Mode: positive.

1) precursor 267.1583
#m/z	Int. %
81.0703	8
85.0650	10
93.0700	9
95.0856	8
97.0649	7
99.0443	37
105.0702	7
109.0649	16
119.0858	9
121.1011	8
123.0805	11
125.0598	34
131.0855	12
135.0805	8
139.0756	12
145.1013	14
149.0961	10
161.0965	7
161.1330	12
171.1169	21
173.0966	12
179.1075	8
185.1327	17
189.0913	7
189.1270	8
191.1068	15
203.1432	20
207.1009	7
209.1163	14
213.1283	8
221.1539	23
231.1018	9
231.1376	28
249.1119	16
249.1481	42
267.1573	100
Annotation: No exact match. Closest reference: artemisinin, CC1CCC2C(C)C(=O)OC3OC4(C)CCC1C32OO4 ([M+H-H2O]+ 265.1434), shifted by +2.0157 (+H2). Ion formula C15H23O4+. The scaffold is a hypothesis. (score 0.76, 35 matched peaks). Retention 2.5 min.
Peaks:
- m/z 267.1573 C15H23O4+ (precursor)
- m/z 249.1481 C15H21O3+
- m/z 231.1376 C15H19O2+
- m/z 221.1539 C14H21O2+
- m/z 213.1283 C15H17O+
- m/z 207.1009 C12H15O3+
- m/z 203.1432 C14H19O+
- m/z 191.1068 C12H15O2+
- m/z 189.1270 C13H17O+
- m/z 189.0913 C12H13O2+
- m/z 185.1327 C14H17+
- m/z 179.1075 C11H15O2+
- m/z 173.0966 C12H13O+
- m/z 161.1330 C12H17+
- m/z 161.0965 C11H13O+
- m/z 149.0961 C10H13O+
- m/z 145.1013 C11H13+
- m/z 135.0805 C9H11O+
- m/z 131.0855 C10H11+
- m/z 125.0598 C7H9O2+
- m/z 123.0805 C8H11O+
- m/z 121.1011 C9H13+
- m/z 119.0858 C9H11+
- m/z 109.0649 C7H9O+
- m/z 105.0702 C8H9+
- m/z 99.0443 C5H7O2+
- m/z 97.0649 C6H9O+
- m/z 95.0856 C7H11+
- m/z 93.0700 C7H9+
- m/z 81.0703 C6H9+

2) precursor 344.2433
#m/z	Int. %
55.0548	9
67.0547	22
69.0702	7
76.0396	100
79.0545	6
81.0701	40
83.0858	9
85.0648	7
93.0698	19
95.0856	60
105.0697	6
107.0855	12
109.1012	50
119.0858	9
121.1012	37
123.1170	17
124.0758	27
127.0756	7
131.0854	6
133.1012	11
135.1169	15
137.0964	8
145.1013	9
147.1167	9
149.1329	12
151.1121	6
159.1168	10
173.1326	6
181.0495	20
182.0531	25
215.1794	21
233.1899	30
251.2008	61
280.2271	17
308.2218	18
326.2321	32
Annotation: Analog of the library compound (O=C(O)CCCCCCCCCCC(=O)CCCCC(=O)O); mass difference +29.0265, +CH3N. Likely C18H33NO5, observed as [M+H]+. The scaffold is a hypothesis. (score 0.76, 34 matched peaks). Retention 3.1 min.
Peaks:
- m/z 326.2321 C18H32NO4+
- m/z 308.2218 C18H30NO3+
- m/z 280.2271 C17H30NO2+
- m/z 251.2008 C16H27O2+
- m/z 233.1899 C16H25O+
- m/z 215.1794 C16H23+
- m/z 173.1326 C13H17+
- m/z 159.1168 C12H15+
- m/z 151.1121 C10H15O+
- m/z 149.1329 C11H17+
- m/z 147.1167 C11H15+
- m/z 145.1013 C11H13+
- m/z 137.0964 C9H13O+
- m/z 135.1169 C10H15+
- m/z 133.1012 C10H13+
- m/z 131.0854 C10H11+
- m/z 123.1170 C9H15+
- m/z 121.1012 C9H13+
- m/z 119.0858 C9H11+
- m/z 109.1012 C8H13+
- m/z 107.0855 C8H11+
- m/z 105.0697 C8H9+
- m/z 95.0856 C7H11+
- m/z 93.0698 C7H9+
- m/z 85.0648 C5H9O+
- m/z 83.0858 C6H11+
- m/z 81.0701 C6H9+
- m/z 79.0545 C6H7+
- m/z 69.0702 C5H9+
- m/z 67.0547 C5H7+
- m/z 55.0548 C4H7+

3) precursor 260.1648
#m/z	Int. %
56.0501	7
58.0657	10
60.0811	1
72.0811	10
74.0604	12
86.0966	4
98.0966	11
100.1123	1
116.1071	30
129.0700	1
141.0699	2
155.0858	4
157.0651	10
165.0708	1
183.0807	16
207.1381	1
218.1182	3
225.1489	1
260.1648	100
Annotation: Ion C16H22NO2+, likely [M+H]+ of C16H21NO2; structure open. Class: Naphthalenes. Estimated probability 1.00. Retention 3.3 min.
Peaks:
- m/z 260.1648 C16H22NO2+ (precursor)
- m/z 218.1182 C13H16NO2+
- m/z 183.0807 C13H11O+
- m/z 165.0708 C13H9+
- m/z 157.0651 C11H9O+
- m/z 155.0858 C12H11+
- m/z 141.0699 C11H9+
- m/z 129.0700 C10H9+
- m/z 116.1071 C6H14NO+
- m/z 98.0966 C6H12N+
- m/z 86.0966 C5H12N+
- m/z 74.0604 C3H8NO+
- m/z 72.0811 C4H10N+
- m/z 58.0657 C3H8N+
- m/z 56.0501 C3H6N+

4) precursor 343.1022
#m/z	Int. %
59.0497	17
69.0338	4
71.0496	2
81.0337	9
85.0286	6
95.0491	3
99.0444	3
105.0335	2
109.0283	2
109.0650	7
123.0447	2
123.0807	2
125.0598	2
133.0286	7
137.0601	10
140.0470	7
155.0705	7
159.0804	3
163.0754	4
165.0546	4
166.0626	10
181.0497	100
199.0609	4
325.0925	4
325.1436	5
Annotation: The ion is C15H19O9+. Estimated probability 0.93. Retention 3.3 min.
Peaks:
- m/z 325.0925 C15H17O8+
- m/z 181.0497 C9H9O4+
- m/z 163.0754 C10H11O2+
- m/z 155.0705 C8H11O3+
- m/z 137.0601 C8H9O2+
- m/z 133.0286 C8H5O2+
- m/z 109.0650 C7H9O+
- m/z 85.0286 C4H5O2+
- m/z 81.0337 C5H5O+
- m/z 59.0497 C3H7O+

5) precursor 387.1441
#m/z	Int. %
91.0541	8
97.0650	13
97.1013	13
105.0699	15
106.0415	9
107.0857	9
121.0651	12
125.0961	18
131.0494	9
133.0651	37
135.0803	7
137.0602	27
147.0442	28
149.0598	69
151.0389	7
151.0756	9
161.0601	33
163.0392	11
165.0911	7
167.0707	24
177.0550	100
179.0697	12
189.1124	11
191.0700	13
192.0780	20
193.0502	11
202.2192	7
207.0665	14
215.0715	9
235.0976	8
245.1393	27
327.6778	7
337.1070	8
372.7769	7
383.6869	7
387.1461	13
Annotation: The ion is C21H23O7+. Estimated probability 0.99. Retention 3.3 min.
Peaks:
- m/z 387.1461 C21H23O7+ (precursor)
- m/z 337.1070 C20H17O5+
- m/z 235.0976 C13H15O4+
- m/z 215.0715 C13H11O3+
- m/z 193.0502 C10H9O4+
- m/z 192.0780 C11H12O3+•
- m/z 191.0700 C11H11O3+
- m/z 189.1124 C9H17O4+
- m/z 179.0697 C10H11O3+
- m/z 177.0550 C10H9O3+
- m/z 167.0707 C9H11O3+
- m/z 165.0911 C10H13O2+
- m/z 163.0392 C9H7O3+
- m/z 161.0601 C10H9O2+
- m/z 151.0756 C9H11O2+
- m/z 151.0389 C8H7O3+
- m/z 149.0598 C9H9O2+
- m/z 147.0442 C9H7O2+
- m/z 137.0602 C8H9O2+
- m/z 135.0803 C9H11O+
- m/z 133.0651 C9H9O+
- m/z 131.0494 C9H7O+
- m/z 125.0961 C8H13O+
- m/z 121.0651 C8H9O+
- m/z 107.0857 C8H11+
- m/z 105.0699 C8H9+
- m/z 97.1013 C7H13+
- m/z 97.0650 C6H9O+
- m/z 91.0541 C7H7+
Chance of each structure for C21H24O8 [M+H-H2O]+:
- COc1cc(C=CC=O)ccc1OC(CO)C(O)c1cc(OC)c(O)c(OC)c1: 0.20
- Nitidanin, COc1cc(C2Oc3cc(C=CCO)cc(OC)c3OC2CO)cc(OC)c1O: 0.15
- C=CC(O)c1cc(OC)c2c(c1)OC(c1cc(OC)c(O)c(OC)c1)C(CO)O2: 0.04
- something else: 0.61

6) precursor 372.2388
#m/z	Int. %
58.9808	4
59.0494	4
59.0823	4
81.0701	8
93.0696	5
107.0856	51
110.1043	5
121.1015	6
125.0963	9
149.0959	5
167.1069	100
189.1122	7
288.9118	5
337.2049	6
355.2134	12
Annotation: The ion is C19H34NO6+. Estimated probability 0.99. Retention 4.3 min.
Peaks:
- m/z 189.1122 C9H17O4+
- m/z 167.1069 C10H15O2+
- m/z 149.0959 C10H13O+
- m/z 125.0963 C8H13O+
- m/z 121.1015 C9H13+
- m/z 107.0856 C8H11+
- m/z 93.0696 C7H9+
- m/z 81.0701 C6H9+
- m/z 59.0494 C3H7O+

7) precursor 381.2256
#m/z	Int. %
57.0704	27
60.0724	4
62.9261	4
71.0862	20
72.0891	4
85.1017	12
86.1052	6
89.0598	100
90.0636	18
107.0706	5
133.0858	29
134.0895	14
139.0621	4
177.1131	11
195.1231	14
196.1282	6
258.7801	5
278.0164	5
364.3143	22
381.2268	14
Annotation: Ion C19H34NaO6+, likely [M+Na]+ of C19H34O6; structure open. This ion alone may not settle the call. Estimated probability 0.90. Retention 5.2 min.
Peaks:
- m/z 381.2268 C19H34NaO6+ (precursor)
- m/z 195.1231 C8H19O5+
- m/z 177.1131 C8H17O4+
- m/z 133.0858 C6H13O3+
- m/z 107.0706 C4H11O3+
- m/z 89.0598 C4H9O2+
- m/z 85.1017 C6H13+
- m/z 71.0862 C5H11+
- m/z 57.0704 C4H9+

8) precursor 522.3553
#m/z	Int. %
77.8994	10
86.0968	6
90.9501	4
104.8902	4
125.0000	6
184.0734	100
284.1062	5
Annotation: The ion is C26H53NO7P+. Class: Glycerophospholipids. Estimated probability 1.00. Retention 5.3 min.
Peaks:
- m/z 184.0734 C5H15NO4P+
- m/z 125.0000 C2H6O4P+
- m/z 86.0968 C5H12N+

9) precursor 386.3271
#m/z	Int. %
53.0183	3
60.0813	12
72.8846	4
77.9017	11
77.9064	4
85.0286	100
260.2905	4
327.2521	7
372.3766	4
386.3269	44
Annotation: acylcarnitine; CAR 15:0; C22H43NO4; [M+H]+. The spectrum gives chain length, not branching or attachment site. Retention 5.4 min.
Peaks:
- m/z 386.3269 C22H44NO4+ (precursor)
- m/z 85.0286 C4H5O2+
- m/z 60.0813 C3H10N+

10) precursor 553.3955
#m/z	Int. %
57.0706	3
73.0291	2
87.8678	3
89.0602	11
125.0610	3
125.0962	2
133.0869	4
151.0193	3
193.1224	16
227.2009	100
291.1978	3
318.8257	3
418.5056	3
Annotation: Ion C28H57O10+, likely [M+H]+ of C28H56O10; structure open. Estimated probability 0.94. Retention 5.6 min.
Peaks:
- m/z 227.2009 C14H27O2+
- m/z 193.1224 C12H17O2+
- m/z 133.0869 C6H13O3+
- m/z 89.0602 C4H9O2+
Chance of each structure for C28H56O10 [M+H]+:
- CCCCCCCCCCCC(=O)OCCOCCOCCOCCOCCOCCOCCOCCO: 0.46
- something else: 0.54

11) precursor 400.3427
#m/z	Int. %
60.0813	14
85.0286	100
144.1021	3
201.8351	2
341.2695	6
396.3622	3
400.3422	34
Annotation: Lipid: CAR 16:0 (C23H45NO4, [M+H]+). Retention 5.7 min.
Peaks:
- m/z 400.3422 C23H46NO4+ (precursor)
- m/z 341.2695 C20H37O4+
- m/z 85.0286 C4H5O2+
- m/z 60.0813 C3H10N+

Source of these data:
Sample origin: Homo sapiens
MS platform: Q Exactive
Sample: material: skin swab
Dataset: Pharm vs Control Skin study
